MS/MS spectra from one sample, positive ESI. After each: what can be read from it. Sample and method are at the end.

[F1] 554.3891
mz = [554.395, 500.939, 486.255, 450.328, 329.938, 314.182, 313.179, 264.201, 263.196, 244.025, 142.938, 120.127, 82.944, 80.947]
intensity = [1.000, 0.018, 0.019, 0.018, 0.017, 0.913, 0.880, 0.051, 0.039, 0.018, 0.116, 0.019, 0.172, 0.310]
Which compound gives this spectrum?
Unassigned. Retention time: 770 s.

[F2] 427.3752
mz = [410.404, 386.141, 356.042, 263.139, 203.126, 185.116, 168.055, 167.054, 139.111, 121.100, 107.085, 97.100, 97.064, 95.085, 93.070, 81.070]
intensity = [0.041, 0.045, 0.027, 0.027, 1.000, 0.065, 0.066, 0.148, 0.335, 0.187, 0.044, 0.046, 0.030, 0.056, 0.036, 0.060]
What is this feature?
Likely formula C26H50O4 ([M+H]+, ion C26H51O4+). Likely class: Fatty Acyls. Confidence 0.97. Retention time: 765 s.
Peak assignments: m/z 81.070 C6H9+; m/z 95.085 C7H11+; m/z 97.100 C7H13+; m/z 107.085 C8H11+; m/z 121.100 C9H13+; m/z 139.111 C9H15O+; m/z 185.116 C10H17O3+; m/z 203.126 C10H19O4+
Possible structures for C26H50O4 [M+H]+ (probability): bis (2ethylhexyl) sebacate, CCCCC(CC)COC(=O)CCCCCCCCC(=O)OCC(CC)CCCC 0.23; Dioctyl sebacate, CCCCCCCCOC(=O)CCCCCCCCC(=O)OCCCCCCCC 0.09; 10-O-(2-ethylhexyl) 1-O-octyl decanedioate, CCCCCCCCOC(=O)CCCCCCCCC(=O)OCC(CC)CCCC 0.05; bis(6-methylheptyl) decanedioate, CC(C)CCCCCOC(=O)CCCCCCCCC(=O)OCCCCCC(C)C 0.04; something else 0.59

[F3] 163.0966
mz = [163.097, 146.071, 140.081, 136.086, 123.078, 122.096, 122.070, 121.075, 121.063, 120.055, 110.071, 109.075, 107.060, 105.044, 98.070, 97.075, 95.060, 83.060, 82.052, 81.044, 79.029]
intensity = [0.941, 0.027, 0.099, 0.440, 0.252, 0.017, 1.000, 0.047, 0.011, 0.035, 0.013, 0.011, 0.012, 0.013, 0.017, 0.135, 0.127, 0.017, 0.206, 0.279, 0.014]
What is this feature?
The ion is C8H11N4+. Confidence 1.00. Retention time: 777 s.
Peak assignments: m/z 81.044 C4H5N2+ (C4H6N2 lost); m/z 95.060 C5H7N2+ (C3H4N2 lost); m/z 97.075 C5H9N2+ (C3H2N2 lost); m/z 121.075 C7H9N2+ (CH2N2 lost); m/z 122.070 C6H8N3+ (C2H3N lost); m/z 123.078 C6H9N3+•; m/z 136.086 C7H10N3+ (HCN lost); m/z 163.097 C8H11N4+ (precursor)

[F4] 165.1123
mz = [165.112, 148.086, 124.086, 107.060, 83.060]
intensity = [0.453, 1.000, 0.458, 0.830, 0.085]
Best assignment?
The ion is C8H13N4+. Confidence 1.00. Retention time: 784 s.
Peak assignments: m/z 83.060 C4H7N2+ (C4H6N2 lost); m/z 107.060 C6H7N2+ (C2H6N2 lost); m/z 124.086 C6H10N3+ (C2H3N lost); m/z 148.086 C8H10N3+ (NH3 lost); m/z 165.112 C8H13N4+ (precursor)

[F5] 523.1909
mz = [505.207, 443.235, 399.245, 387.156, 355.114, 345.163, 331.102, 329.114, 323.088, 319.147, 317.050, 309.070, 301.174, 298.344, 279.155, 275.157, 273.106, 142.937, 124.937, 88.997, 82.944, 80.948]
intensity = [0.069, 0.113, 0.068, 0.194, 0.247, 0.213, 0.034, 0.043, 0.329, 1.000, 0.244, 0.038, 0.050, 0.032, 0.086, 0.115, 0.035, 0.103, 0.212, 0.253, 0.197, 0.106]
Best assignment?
No confident match or formula. Retention time: 784 s.

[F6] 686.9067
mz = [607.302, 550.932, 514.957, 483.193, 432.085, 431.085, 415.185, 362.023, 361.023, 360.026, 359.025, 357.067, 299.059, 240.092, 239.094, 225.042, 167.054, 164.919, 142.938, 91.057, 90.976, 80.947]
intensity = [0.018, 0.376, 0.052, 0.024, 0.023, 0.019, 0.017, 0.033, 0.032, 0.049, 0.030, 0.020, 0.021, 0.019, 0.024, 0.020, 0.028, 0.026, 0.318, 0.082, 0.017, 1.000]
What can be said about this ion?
No annotation. Retention time: 783 s.

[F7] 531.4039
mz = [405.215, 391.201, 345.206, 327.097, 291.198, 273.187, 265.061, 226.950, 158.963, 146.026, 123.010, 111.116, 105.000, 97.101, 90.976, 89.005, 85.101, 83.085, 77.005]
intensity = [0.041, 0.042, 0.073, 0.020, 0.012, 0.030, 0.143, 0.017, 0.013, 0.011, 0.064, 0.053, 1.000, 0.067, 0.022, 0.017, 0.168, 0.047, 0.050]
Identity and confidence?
Likely formula C30H58O5S ([M+H]+, ion C30H59O5S+). Likely class: Carboxylic acids and derivatives. Confidence 0.96. Retention time: 770 s.
Peak assignments: m/z 77.005 C2H5OS+; m/z 83.085 C6H11+; m/z 85.101 C6H13+; m/z 97.101 C7H13+; m/z 105.000 C3H5O2S+; m/z 111.116 C8H15+; m/z 123.010 C3H7O3S+; m/z 345.206 C18H33O4S+
Possible structures for C30H58O5S [M+H]+ (probability): Didodecyl 3,3'-sulphinylbispropionate, CCCCCCCCCCCCOC(=O)CC[S+]([O-])CCC(=O)OCCCCCCCCCCCC 0.44; CCCCCCCCCCCCOC(=O)CCSCCC(=O)OCCCCCCC(O)CCCCC 0.04; CCCCCCCCCCCCOC(=O)CCSCC(O)C(=O)OCCCCCCCCCCCC 0.03; CCCCCCCCCCCCOC(=O)CCSCCC(=O)OCCCCCCCCCCCCO (in silico) 0.03; something else 0.46

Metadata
Source given for the study: environmental samples
Instrument: Q Exactive
Preparation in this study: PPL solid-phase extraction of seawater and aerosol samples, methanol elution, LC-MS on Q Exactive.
Study design: Non-targeted metabolomics of solid-phase extracted dissolved organic matter from seawater and sea spray aerosol produced in a marine aerosol reactor tank during induced phytoplankton blooms. Samples come from several bloom stages and blanks.
Sample metadata: extract: PPL solid-phase extraction, methanol elution; time: bloom 1
Title: IIN - MART2018 Sea Spray Aerosol
MassIVE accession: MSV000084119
